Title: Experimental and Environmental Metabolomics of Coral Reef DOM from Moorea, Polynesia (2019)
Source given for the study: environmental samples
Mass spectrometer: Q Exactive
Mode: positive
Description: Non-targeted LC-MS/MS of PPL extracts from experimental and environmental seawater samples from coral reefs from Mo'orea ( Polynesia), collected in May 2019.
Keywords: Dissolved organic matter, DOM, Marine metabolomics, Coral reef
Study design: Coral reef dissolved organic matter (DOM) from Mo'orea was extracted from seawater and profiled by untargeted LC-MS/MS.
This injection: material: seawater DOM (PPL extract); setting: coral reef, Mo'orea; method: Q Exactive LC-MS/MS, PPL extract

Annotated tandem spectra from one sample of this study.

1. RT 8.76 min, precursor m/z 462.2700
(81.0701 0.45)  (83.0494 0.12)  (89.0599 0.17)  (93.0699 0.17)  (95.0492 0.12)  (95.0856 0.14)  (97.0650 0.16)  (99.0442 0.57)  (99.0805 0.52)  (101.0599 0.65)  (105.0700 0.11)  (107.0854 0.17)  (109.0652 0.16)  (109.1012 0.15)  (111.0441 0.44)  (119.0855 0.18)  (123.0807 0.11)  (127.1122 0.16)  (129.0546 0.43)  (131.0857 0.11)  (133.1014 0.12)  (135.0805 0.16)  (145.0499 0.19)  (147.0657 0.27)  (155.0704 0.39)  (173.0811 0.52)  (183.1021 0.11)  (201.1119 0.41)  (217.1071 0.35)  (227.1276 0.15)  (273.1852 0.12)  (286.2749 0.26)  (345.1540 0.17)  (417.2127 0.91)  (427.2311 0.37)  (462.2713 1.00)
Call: The ion is C22H40NO9+.
Peaks: 81.0701: C6H9+; 83.0494: C5H7O+; 89.0599: C4H9O2+; 93.0699: C7H9+; 95.0492: C6H7O+; 95.0856: C7H11+; 97.0650: C6H9O+; 99.0442: C5H7O2+; 99.0805: C6H11O+; 101.0599: C5H9O2+; 105.0700: C8H9+; 107.0854: C8H11+; 109.0652: C7H9O+; 109.1012: C8H13+; 111.0441: C6H7O2+; 119.0855: C9H11+; 123.0807: C8H11O+; 127.1122: C8H15O+; 131.0857: C10H11+; 133.1014: C10H13+; 135.0805: C9H11O+; 145.0499: C6H9O4+; 147.0657: C6H11O4+; 155.0704: C8H11O3+; 173.0811: C8H13O4+; 183.1021: C10H15O3+; 201.1119: C10H17O4+; 217.1071: C10H17O5+; 227.1276: C12H19O4+; 286.2749: C17H36NO2+; 345.1540: C16H25O8+; 417.2127: C20H33O9+ loss of C2H7N; 462.2713: C22H40NO9+ precursor

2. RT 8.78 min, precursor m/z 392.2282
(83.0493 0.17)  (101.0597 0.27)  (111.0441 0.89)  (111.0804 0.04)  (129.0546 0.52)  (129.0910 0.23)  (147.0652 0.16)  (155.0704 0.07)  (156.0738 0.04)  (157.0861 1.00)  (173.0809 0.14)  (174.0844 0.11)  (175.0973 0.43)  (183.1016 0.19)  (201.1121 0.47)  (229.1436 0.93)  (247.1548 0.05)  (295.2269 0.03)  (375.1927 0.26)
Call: C18H34NO8+; most likely C18H30O8 as [M+NH4]+. No structure assigned.
Peaks: 83.0493: C5H7O+; 101.0597: C5H9O2+; 111.0441: C6H7O2+; 111.0804: C7H11O+; 129.0910: C7H13O2+; 147.0652: C6H11O4+; 155.0704: C8H11O3+; 157.0861: C8H13O3+; 173.0809: C8H13O4+; 175.0973: C8H15O4+; 183.1016: C10H15O3+; 201.1121: C10H17O4+; 229.1436: C12H21O4+; 247.1548: C12H23O5+

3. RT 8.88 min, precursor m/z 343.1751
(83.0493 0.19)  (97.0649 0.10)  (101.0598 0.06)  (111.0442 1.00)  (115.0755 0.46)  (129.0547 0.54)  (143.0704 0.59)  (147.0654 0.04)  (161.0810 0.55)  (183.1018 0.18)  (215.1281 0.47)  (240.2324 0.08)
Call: The ion is C17H27O7+.
Peaks: 83.0493: C5H7O+; 97.0649: C6H9O+; 101.0598: C5H9O2+; 111.0442: C6H7O2+; 115.0755: C6H11O2+; 143.0704: C7H11O3+; 147.0654: C6H11O4+; 161.0810: C7H13O4+; 183.1018: C10H15O3+; 215.1281: C11H19O4+
